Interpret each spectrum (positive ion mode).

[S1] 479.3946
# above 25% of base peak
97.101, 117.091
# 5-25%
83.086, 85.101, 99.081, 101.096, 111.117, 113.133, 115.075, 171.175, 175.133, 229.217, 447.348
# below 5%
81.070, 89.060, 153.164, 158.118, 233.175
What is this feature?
Likely formula C26H54O7 ([M+H]+, ion C26H55O7+). RT 11.2 min.
Structure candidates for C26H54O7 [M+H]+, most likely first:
- CCCCCCCCOC(C)COC(C)COC(C)COC(C)COC(C)COC(C)CO 0.18
- CCCCCCCCOCC(C)OCC(C)OCC(C)OCC(C)OCC(C)OCC(C)O (in silico) 0.09
- not listed 0.73
Annotated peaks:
- 233.175: C12H25O4+
- 229.217: C14H29O2+
- 175.133: C9H19O3+
- 171.175: C11H23O+
- 117.091: C6H13O2+
- 115.075: C6H11O2+
- 113.133: C8H17+
- 111.117: C8H15+
- 101.096: C6H13O+
- 99.081: C6H11O+
- 97.101: C7H13+
- 85.101: C6H13+
- 83.086: C6H11+

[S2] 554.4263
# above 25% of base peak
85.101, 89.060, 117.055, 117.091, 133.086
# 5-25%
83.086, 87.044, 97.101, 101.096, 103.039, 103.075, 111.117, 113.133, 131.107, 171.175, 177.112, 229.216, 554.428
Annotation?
Likely formula C28H56O9 ([M+NH4]+, ion C28H60NO9+). RT 11.2 min.
Annotated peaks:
- 554.428: precursor
- 229.216: C14H29O2+
- 177.112: C8H17O4+
- 171.175: C11H23O+
- 131.107: C7H15O2+
- 117.091: C6H13O2+
- 117.055: C5H9O3+
- 113.133: C8H17+
- 111.117: C8H15+
- 103.075: C5H11O2+
- 103.039: C4H7O3+
- 101.096: C6H13O+
- 97.101: C7H13+
- 89.060: C4H9O2+
- 87.044: C4H7O2+
- 85.101: C6H13+
- 83.086: C6H11+

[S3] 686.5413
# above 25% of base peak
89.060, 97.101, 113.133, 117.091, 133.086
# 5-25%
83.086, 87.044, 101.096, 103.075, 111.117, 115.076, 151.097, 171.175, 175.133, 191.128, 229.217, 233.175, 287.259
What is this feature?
Likely formula C35H72O11 ([M+NH4]+, ion C35H76NO11+). RT 11.3 min.
Structure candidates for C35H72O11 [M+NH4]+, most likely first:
- CCCCCCCCOCC(C)OCC(C)OCC(C)OCC(C)OCC(C)OCC(C)OCC(C)OCCOCCOCCO (in silico) 0.12
- not listed 0.88
Annotated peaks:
- 287.259: C17H35O3+
- 233.175: C12H25O4+
- 229.217: C14H29O2+
- 191.128: C9H19O4+
- 175.133: C9H19O3+
- 171.175: C11H23O+
- 151.097: C6H15O4+
- 117.091: C6H13O2+
- 115.076: C6H11O2+
- 113.133: C8H17+
- 111.117: C8H15+
- 103.075: C5H11O2+
- 101.096: C6H13O+
- 97.101: C7H13+
- 89.060: C4H9O2+
- 87.044: C4H7O2+
- 83.086: C6H11+

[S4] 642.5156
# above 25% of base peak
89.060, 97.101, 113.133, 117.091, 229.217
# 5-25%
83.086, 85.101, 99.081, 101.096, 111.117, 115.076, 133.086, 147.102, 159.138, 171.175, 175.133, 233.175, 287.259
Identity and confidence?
Likely formula C33H68O10 ([M+NH4]+, ion C33H72NO10+). RT 11.3 min.
Structure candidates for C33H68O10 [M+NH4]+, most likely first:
- CCCCCCCCOCC(C)OCC(C)OCC(C)OCC(C)OCC(C)OCC(C)OCC(C)OCCOCCO (in silico) 0.17
- not listed 0.83
Annotated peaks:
- 287.259: C17H35O3+
- 233.175: C12H25O4+
- 229.217: C14H29O2+
- 175.133: C9H19O3+
- 171.175: C11H23O+
- 159.138: C9H19O2+
- 147.102: C7H15O3+
- 117.091: C6H13O2+
- 115.076: C6H11O2+
- 113.133: C8H17+
- 111.117: C8H15+
- 101.096: C6H13O+
- 99.081: C6H11O+
- 97.101: C7H13+
- 89.060: C4H9O2+
- 85.101: C6H13+
- 83.086: C6H11+

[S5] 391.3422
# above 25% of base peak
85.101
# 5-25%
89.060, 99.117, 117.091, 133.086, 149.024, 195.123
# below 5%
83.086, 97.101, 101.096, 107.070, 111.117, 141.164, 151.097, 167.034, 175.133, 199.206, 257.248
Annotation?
Composition C22H47O5+; not identified further. RT 11.3 min.
Annotated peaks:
- 195.123: C8H19O5+
- 141.164: C10H21+
- 117.091: C6H13O2+
- 99.117: C7H15+
- 85.101: C6H13+

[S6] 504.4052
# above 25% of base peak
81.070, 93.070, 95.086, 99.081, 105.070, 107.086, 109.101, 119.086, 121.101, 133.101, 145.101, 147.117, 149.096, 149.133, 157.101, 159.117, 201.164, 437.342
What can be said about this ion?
Composition C31H54NO4+; not identified further. RT 11.3 min.
Annotated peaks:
- 437.342: C30H45O2+ (loss of CH9NO2)
- 201.164: C15H21+
- 159.117: C12H15+
- 157.101: C12H13+
- 149.133: C11H17+
- 149.096: C10H13O+
- 147.117: C11H15+
- 145.101: C11H13+
- 121.101: C9H13+
- 119.086: C9H11+
- 109.101: C8H13+
- 107.086: C8H11+
- 105.070: C8H9+
- 99.081: C6H11O+
- 95.086: C7H11+
- 93.070: C7H9+
- 81.070: C6H9+

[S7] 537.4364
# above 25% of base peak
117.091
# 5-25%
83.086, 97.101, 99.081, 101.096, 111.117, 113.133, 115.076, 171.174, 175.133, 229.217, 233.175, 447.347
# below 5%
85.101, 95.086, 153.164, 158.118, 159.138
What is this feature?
Likely formula C29H60O8 ([M+H]+, ion C29H61O8+). Class: Organooxygen compounds. RT 11.4 min.
Structure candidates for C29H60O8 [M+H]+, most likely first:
- CCCCCCCCOCC(C)OCC(C)OCC(C)OCC(C)OCC(C)OCC(C)OCC(C)O (in silico) 0.13
- not listed 0.87
Annotated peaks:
- 233.175: C12H25O4+
- 229.217: C14H29O2+
- 175.133: C9H19O3+
- 171.174: C11H23O+
- 117.091: C6H13O2+
- 115.076: C6H11O2+
- 113.133: C8H17+
- 111.117: C8H15+
- 101.096: C6H13O+
- 99.081: C6H11O+
- 97.101: C7H13+
- 83.086: C6H11+

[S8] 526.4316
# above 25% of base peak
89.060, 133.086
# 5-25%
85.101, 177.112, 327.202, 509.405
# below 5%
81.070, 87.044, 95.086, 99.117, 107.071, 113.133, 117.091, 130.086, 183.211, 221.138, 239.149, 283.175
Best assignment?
Likely formula C27H56O8 ([M+NH4]+, ion C27H60NO8+). RT 11.4 min.
Structure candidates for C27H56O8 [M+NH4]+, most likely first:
- CCCCCCCCCCCCCOCCOCCOCCOCCOCCOCCOCCO 0.19
- CCCCCCCCCCCC(C)OCCOCCOCCOCCOCCOCCOCCO (in silico) 0.10
- not listed 0.71
Annotated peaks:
- 509.405: C27H57O8+ (loss of NH3)
- 327.202: C14H31O8+
- 239.149: C10H23O6+
- 85.101: C6H13+

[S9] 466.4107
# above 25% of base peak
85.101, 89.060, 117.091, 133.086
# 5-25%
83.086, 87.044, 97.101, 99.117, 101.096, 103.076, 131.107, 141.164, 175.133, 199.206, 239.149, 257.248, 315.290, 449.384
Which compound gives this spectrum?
Likely formula C25H52O6 ([M+NH4]+, ion C25H56NO6+). RT 11.5 min.
Structure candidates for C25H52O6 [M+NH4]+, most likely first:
- CCCCCCCCCCOCC(C)OCC(C)OCC(C)OCC(C)OCC(C)O (in silico) 0.19
- CCCCCCCCCCOC(C)COC(C)COC(C)COC(C)COC(C)CO 0.04
- not listed 0.77
Annotated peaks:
- 449.384: C25H53O6+ (loss of NH3)
- 239.149: C10H23O6+
- 199.206: C13H27O+
- 175.133: C9H19O3+
- 141.164: C10H21+
- 131.107: C7H15O2+
- 117.091: C6H13O2+
- 103.076: C5H11O2+
- 101.096: C6H13O+
- 99.117: C7H15+
- 97.101: C7H13+
- 87.044: C4H7O2+
- 85.101: C6H13+
- 83.086: C6H11+

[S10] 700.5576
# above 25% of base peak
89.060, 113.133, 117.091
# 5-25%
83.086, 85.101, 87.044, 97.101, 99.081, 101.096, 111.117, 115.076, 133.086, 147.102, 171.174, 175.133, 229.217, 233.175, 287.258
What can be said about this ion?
Likely formula C36H74O11 ([M+NH4]+, ion C36H78NO11+). Class: Organooxygen compounds. RT 11.5 min.
Structure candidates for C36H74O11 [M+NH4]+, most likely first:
- CCCCCCCCOCC(C)OCC(C)OCC(C)OCC(C)OCC(C)OCC(C)OCC(C)OCC(C)OCCOCCO (in silico) 0.17
- not listed 0.83
Annotated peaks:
- 287.258: C17H35O3+
- 233.175: C12H25O4+
- 229.217: C14H29O2+
- 175.133: C9H19O3+
- 171.174: C11H23O+
- 147.102: C7H15O3+
- 117.091: C6H13O2+
- 115.076: C6H11O2+
- 113.133: C8H17+
- 111.117: C8H15+
- 101.096: C6H13O+
- 99.081: C6H11O+
- 97.101: C7H13+
- 89.060: C4H9O2+
- 87.044: C4H7O2+
- 85.101: C6H13+
- 83.086: C6H11+

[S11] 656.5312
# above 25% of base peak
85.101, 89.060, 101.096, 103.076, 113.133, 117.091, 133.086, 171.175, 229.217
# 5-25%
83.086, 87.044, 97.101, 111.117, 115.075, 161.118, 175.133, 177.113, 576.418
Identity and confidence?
Likely formula C34H70O10 ([M+NH4]+, ion C34H74NO10+). Class: Organooxygen compounds. RT 11.5 min.
Annotated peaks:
- 229.217: C14H29O2+
- 175.133: C9H19O3+
- 171.175: C11H23O+
- 161.118: C8H17O3+
- 117.091: C6H13O2+
- 115.075: C6H11O2+
- 113.133: C8H17+
- 111.117: C8H15+
- 103.076: C5H11O2+
- 101.096: C6H13O+
- 97.101: C7H13+
- 87.044: C4H7O2+
- 85.101: C6H13+
- 83.086: C6H11+

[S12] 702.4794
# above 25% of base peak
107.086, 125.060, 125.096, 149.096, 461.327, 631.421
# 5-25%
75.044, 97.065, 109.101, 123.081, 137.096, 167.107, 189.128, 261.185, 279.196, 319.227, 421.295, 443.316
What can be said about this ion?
Likely formula C37H64O11 ([M+NH4]+, ion C37H68NO11+). RT 11.6 min.
Structure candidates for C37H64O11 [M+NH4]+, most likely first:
- CCC1(C2OC(C3OC(O)(CO)C(C)CC3C)CC2C)CCC(C2(C)CCC3(CC(O)C(C)C(C(C)C(OC)C(C)C(=O)OC)O3)O2)O1 0.12
- CCC1(C2OC(C3OC(CO)(OC)C(C)CC3C)CC2C)CCC(C2(C)CCC3(CC(O)C(C)C(C(C)C(OC)C(C)C(=O)O)O3)O2)O1 0.04
- CCC1(C2CCC(CC)(C3OC(C4OC(O)(CO)C(C)CC4C)CC3C)O2)CCC2(CC(O)C(C)C(C(C)C(OC)C(C)C(=O)O)O2)O1 0.03
- not listed 0.81
Annotated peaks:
- 631.421: C37H59O8+ (loss of H9NO3)
- 421.295: C25H41O5+
- 319.227: C20H31O3+
- 279.196: C17H27O3+
- 261.185: C17H25O2+
- 189.128: C13H17O+
- 167.107: C10H15O2+
- 149.096: C10H13O+
- 137.096: C9H13O+
- 125.096: C8H13O+
- 125.060: C7H9O2+
- 123.081: C8H11O+
- 109.101: C8H13+
- 107.086: C8H11+
- 97.065: C6H9O+
- 75.044: C3H7O2+

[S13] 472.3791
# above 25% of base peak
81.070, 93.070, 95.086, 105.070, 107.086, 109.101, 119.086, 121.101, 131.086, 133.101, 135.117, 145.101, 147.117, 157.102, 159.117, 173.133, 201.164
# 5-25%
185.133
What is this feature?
Composition C30H50NO3+; not identified further. RT 11.6 min.
Annotated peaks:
- 201.164: C15H21+
- 185.133: C14H17+
- 173.133: C13H17+
- 159.117: C12H15+
- 157.102: C12H13+
- 147.117: C11H15+
- 145.101: C11H13+
- 135.117: C10H15+
- 131.086: C10H11+
- 121.101: C9H13+
- 119.086: C9H11+
- 109.101: C8H13+
- 107.086: C8H11+
- 105.070: C8H9+
- 95.086: C7H11+
- 93.070: C7H9+
- 81.070: C6H9+

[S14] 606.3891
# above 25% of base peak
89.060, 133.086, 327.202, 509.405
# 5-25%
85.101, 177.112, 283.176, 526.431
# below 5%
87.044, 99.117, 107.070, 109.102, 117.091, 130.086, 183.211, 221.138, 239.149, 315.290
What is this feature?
Likely formula C27H56O11S ([M+NH4]+, ion C27H60NO11S+). Class: Organic sulfuric acids and derivatives. RT 11.6 min.
Structure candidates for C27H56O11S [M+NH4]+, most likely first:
- CCCCCCCCCCCCCOCCOCCOCCOCCOCCOCCOCCOS(=O)(=O)O 0.47
- not listed 0.53
Annotated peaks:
- 509.405: C27H57O8+ (loss of H3NO3S)
- 327.202: C14H31O8+
- 283.176: C12H27O7+
- 239.149: C10H23O6+
- 221.138: C10H21O5+
- 177.112: C8H17O4+
- 89.060: C4H9O2+
- 85.101: C6H13+

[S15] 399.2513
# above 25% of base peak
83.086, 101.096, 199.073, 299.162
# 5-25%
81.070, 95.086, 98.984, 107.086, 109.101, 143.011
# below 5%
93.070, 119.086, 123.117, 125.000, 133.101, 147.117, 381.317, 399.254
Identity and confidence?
Tentative: Tri(butoxyethyl)phosphate (C18H39O7P, [M+H]+), CCCCOCCOP(=O)(OCCOCCCC)OCCOCCCC, or a close isomer. RT 11.7 min.
Annotated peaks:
- 399.254: precursor
- 299.162: C12H28O6P+
- 199.073: C6H16O5P+
- 143.011: C2H8O5P+
- 125.000: C2H6O4P+
- 101.096: C6H13O+
- 98.984: H4O4P+
- 83.086: C6H11+

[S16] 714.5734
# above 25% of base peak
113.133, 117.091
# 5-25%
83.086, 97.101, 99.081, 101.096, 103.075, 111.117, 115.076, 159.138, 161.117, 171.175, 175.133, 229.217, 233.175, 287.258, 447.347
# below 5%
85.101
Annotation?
Likely formula C37H76O11 ([M+NH4]+, ion C37H80NO11+). RT 11.7 min.
Annotated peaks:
- 287.258: C17H35O3+
- 233.175: C12H25O4+
- 229.217: C14H29O2+
- 175.133: C9H19O3+
- 171.175: C11H23O+
- 161.117: C8H17O3+
- 159.138: C9H19O2+
- 117.091: C6H13O2+
- 115.076: C6H11O2+
- 113.133: C8H17+
- 111.117: C8H15+
- 103.075: C5H11O2+
- 101.096: C6H13O+
- 99.081: C6H11O+
- 97.101: C7H13+
- 85.101: C6H13+
- 83.086: C6H11+

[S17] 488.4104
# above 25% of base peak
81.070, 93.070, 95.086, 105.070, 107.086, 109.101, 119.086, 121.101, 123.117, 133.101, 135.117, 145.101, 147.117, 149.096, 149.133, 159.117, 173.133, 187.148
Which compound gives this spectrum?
Composition C31H54NO3+; not identified further. Class: Prenol lipids. RT 11.8 min.
Annotated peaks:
- 187.148: C14H19+
- 173.133: C13H17+
- 159.117: C12H15+
- 149.133: C11H17+
- 149.096: C10H13O+
- 147.117: C11H15+
- 145.101: C11H13+
- 135.117: C10H15+
- 123.117: C9H15+
- 121.101: C9H13+
- 119.086: C9H11+
- 109.101: C8H13+
- 107.086: C8H11+
- 105.070: C8H9+
- 95.086: C7H11+
- 93.070: C7H9+
- 81.070: C6H9+

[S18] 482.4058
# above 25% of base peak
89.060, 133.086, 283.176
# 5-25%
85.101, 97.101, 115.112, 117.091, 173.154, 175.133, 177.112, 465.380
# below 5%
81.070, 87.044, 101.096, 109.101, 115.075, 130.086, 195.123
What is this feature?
Likely formula C25H52O7 ([M+NH4]+, ion C25H56NO7+). RT 11.9 min.
Structure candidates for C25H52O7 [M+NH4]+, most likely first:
- CCCCCCCCCCCCCOCCOCCOCCOCCOCCOCCO 0.30
- CC(C)CCCCCCCCCCOCCOCCOCCOCCOCCOCCO 0.09
- not listed 0.61
Annotated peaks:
- 465.380: C25H53O7+ (loss of NH3)
- 283.176: C12H27O7+
- 195.123: C8H19O5+
- 175.133: C9H19O3+
- 173.154: C10H21O2+
- 117.091: C6H13O2+
- 115.112: C7H15O+
- 97.101: C7H13+
- 87.044: C4H7O2+
- 85.101: C6H13+

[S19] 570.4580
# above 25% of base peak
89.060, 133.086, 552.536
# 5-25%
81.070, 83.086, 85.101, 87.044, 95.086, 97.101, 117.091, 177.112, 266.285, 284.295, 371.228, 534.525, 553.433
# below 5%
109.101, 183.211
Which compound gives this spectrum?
Likely formula C29H60O9 ([M+NH4]+, ion C29H64NO9+). RT 11.9 min.
Structure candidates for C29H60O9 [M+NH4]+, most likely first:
- CCCCCCCCCCCCCOCCOCCOCCOCCOCCOCCOCCOCCO 0.44
- CC(C)CCCCCCCCCCOCCOCCOCCOCCOCCOCCOCCOCCO 0.13
- not listed 0.43
Annotated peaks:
- 553.433: C29H61O9+ (loss of NH3)
- 371.228: C16H35O9+
- 284.295: C18H38NO+
- 266.285: C18H36N+
- 177.112: C8H17O4+
- 117.091: C6H13O2+
- 109.101: C8H13+
- 97.101: C7H13+
- 95.086: C7H11+
- 89.060: C4H9O2+
- 87.044: C4H7O2+
- 85.101: C6H13+
- 83.086: C6H11+
- 81.070: C6H9+

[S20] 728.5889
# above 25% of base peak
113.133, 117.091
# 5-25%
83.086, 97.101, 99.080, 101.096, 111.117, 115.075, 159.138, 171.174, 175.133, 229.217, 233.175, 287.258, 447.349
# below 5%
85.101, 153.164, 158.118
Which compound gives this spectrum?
Likely formula C38H78O11 ([M+NH4]+, ion C38H82NO11+). RT 12.0 min.
Structure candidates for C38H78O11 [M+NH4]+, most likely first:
- CCCCCCCCOC(C)COC(C)COC(C)COC(C)COC(C)COC(C)COC(C)COC(C)COC(C)COC(C)CO 0.15
- CCCCCCCCOCC(C)OCC(C)OCC(C)OCC(C)OCC(C)OCC(C)OCC(C)OCC(C)OCC(C)OCC(C)O (in silico) 0.12
- not listed 0.73
Annotated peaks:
- 287.258: C17H35O3+
- 233.175: C12H25O4+
- 229.217: C14H29O2+
- 175.133: C9H19O3+
- 171.174: C11H23O+
- 159.138: C9H19O2+
- 153.164: C11H21+
- 117.091: C6H13O2+
- 115.075: C6H11O2+
- 113.133: C8H17+
- 111.117: C8H15+
- 101.096: C6H13O+
- 99.080: C6H11O+
- 97.101: C7H13+
- 85.101: C6H13+
- 83.086: C6H11+

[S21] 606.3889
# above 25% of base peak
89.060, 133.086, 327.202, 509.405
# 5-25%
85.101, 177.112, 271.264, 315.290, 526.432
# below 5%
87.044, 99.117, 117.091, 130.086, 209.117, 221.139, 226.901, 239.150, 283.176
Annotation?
Likely formula C27H56O11S ([M+NH4]+, ion C27H60NO11S+). RT 12.0 min.
Structure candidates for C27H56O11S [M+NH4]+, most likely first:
- CCCCCCCCCCCCCOCCOCCOCCOCCOCCOCCOCCOS(=O)(=O)O 0.47
- not listed 0.53
Annotated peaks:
- 509.405: C27H57O8+ (loss of H3NO3S)
- 327.202: C14H31O8+
- 315.290: C19H39O3+
- 283.176: C12H27O7+
- 271.264: C17H35O2+
- 221.139: C10H21O5+
- 177.112: C8H17O4+
- 117.091: C6H13O2+
- 89.060: C4H9O2+
- 85.101: C6H13+

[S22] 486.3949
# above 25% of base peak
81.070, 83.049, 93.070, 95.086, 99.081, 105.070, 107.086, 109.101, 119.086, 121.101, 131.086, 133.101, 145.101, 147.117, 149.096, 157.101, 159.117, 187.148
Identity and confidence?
Composition C31H52NO3+; not identified further. RT 12.1 min.
Annotated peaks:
- 187.148: C14H19+
- 159.117: C12H15+
- 157.101: C12H13+
- 149.096: C10H13O+
- 147.117: C11H15+
- 145.101: C11H13+
- 131.086: C10H11+
- 121.101: C9H13+
- 119.086: C9H11+
- 109.101: C8H13+
- 107.086: C8H11+
- 105.070: C8H9+
- 99.081: C6H11O+
- 95.086: C7H11+
- 93.070: C7H9+
- 83.049: C5H7O+
- 81.070: C6H9+

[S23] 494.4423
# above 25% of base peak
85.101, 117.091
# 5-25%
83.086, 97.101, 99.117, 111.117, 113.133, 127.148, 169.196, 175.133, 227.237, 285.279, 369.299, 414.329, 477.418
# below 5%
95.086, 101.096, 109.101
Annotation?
Likely formula C27H56O6 ([M+NH4]+, ion C27H60NO6+). RT 12.1 min.
Structure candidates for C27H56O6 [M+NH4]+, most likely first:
- CCCCCCCCCCCCOCC(C)OCC(C)OCC(C)OCC(C)OCC(C)O (in silico) 0.20
- CCCCCCCCCCCCOC(C)COC(C)COC(C)COC(C)COC(C)CO 0.07
- not listed 0.73
Annotated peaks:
- 227.237: C15H31O+
- 175.133: C9H19O3+
- 169.196: C12H25+
- 127.148: C9H19+
- 117.091: C6H13O2+
- 113.133: C8H17+
- 111.117: C8H15+
- 109.101: C8H13+
- 101.096: C6H13O+
- 99.117: C7H15+
- 97.101: C7H13+
- 95.086: C7H11+
- 85.101: C6H13+
- 83.086: C6H11+

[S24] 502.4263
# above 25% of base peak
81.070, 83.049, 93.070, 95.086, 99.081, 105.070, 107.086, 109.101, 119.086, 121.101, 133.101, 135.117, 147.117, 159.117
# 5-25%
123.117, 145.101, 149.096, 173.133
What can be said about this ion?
Likely formula C32H52O3 ([M+NH4]+, ion C32H56NO3+). RT 12.3 min.
Annotated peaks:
- 173.133: C13H17+
- 159.117: C12H15+
- 149.096: C10H13O+
- 147.117: C11H15+
- 145.101: C11H13+
- 135.117: C10H15+
- 123.117: C9H15+
- 121.101: C9H13+
- 119.086: C9H11+
- 109.101: C8H13+
- 107.086: C8H11+
- 105.070: C8H9+
- 99.081: C6H11O+
- 95.086: C7H11+
- 93.070: C7H9+
- 83.049: C5H7O+
- 81.070: C6H9+

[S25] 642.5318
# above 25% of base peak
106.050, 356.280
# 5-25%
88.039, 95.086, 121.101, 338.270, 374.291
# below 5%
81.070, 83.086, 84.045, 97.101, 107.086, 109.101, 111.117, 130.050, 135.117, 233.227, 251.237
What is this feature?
Likely formula C37H71NO7 ([M+H]+, ion C37H72NO7+). RT 12.4 min.
Structure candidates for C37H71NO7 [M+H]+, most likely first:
- CC(C)CCCCCCCCCCCC(O)CC(=O)OC(CCCCCCCCCCCC(C)C)CC(=O)NC(CO)C(=O)O (in silico) 0.14
- not listed 0.86
Annotated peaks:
- 374.291: C20H40NO5+
- 356.280: C20H38NO4+
- 338.270: C20H36NO3+
- 121.101: C9H13+
- 106.050: C3H8NO3+
- 97.101: C7H13+
- 95.086: C7H11+
- 88.039: C3H6NO2+
- 81.070: C6H9+

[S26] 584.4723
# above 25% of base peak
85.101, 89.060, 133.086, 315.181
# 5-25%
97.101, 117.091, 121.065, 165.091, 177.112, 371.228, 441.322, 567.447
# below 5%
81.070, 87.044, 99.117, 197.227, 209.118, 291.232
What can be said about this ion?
Ion formula probably C30H66NO9+. RT 12.5 min.
Annotated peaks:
- 567.447: C30H63O9+ (loss of NH3)
- 371.228: C16H35O9+
- 315.181: C16H27O6+
- 291.232: C19H31O2+
- 209.118: C12H17O3+
- 197.227: C14H29+
- 177.112: C8H17O4+
- 165.091: C10H13O2+
- 121.065: C8H9O+
- 117.091: C6H13O2+
- 99.117: C7H15+
- 97.101: C7H13+
- 89.060: C4H9O2+
- 87.044: C4H7O2+
- 85.101: C6H13+

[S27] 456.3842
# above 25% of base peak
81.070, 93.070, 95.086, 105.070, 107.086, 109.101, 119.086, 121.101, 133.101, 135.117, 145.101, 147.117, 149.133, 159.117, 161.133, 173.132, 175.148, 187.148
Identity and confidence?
Likely formula C30H46O2 ([M+NH4]+, ion C30H50NO2+). RT 12.5 min.
Annotated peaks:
- 187.148: C14H19+
- 175.148: C13H19+
- 173.132: C13H17+
- 161.133: C12H17+
- 159.117: C12H15+
- 149.133: C11H17+
- 147.117: C11H15+
- 145.101: C11H13+
- 135.117: C10H15+
- 121.101: C9H13+
- 119.086: C9H11+
- 109.101: C8H13+
- 107.086: C8H11+
- 105.070: C8H9+
- 95.086: C7H11+
- 93.070: C7H9+
- 81.070: C6H9+

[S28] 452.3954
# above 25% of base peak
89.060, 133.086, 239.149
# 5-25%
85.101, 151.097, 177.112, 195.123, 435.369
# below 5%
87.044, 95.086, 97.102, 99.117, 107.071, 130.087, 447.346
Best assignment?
Likely formula C24H50O6 ([M+NH4]+, ion C24H54NO6+). RT 12.7 min.
Structure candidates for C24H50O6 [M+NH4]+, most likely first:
- CCCCCCCCCCCCCCOCCOCCOCCOCCOCCO 0.55
- not listed 0.45
Annotated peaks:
- 435.369: C24H51O6+ (loss of NH3)
- 239.149: C10H23O6+
- 195.123: C8H19O5+
- 151.097: C6H15O4+
- 85.101: C6H13+

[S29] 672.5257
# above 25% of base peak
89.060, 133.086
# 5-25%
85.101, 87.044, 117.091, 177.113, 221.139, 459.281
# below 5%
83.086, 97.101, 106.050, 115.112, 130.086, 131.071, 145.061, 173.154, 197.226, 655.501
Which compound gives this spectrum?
Likely formula C34H70O11 ([M+NH4]+, ion C34H74NO11+). RT 12.7 min.
Structure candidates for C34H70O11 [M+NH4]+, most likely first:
- CCCCCCCCCCCCCCOCCOCCOCCOCCOCCOCCOCCOCCOCCOCCO 0.50
- not listed 0.50
Annotated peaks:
- 459.281: C20H43O11+
- 221.139: C10H21O5+
- 197.226: C14H29+
- 177.113: C8H17O4+
- 173.154: C10H21O2+
- 117.091: C6H13O2+
- 115.112: C7H15O+
- 89.060: C4H9O2+
- 87.044: C4H7O2+
- 85.101: C6H13+

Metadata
Source given for the study: environmental samples
MS platform: Q Exactive
Preparation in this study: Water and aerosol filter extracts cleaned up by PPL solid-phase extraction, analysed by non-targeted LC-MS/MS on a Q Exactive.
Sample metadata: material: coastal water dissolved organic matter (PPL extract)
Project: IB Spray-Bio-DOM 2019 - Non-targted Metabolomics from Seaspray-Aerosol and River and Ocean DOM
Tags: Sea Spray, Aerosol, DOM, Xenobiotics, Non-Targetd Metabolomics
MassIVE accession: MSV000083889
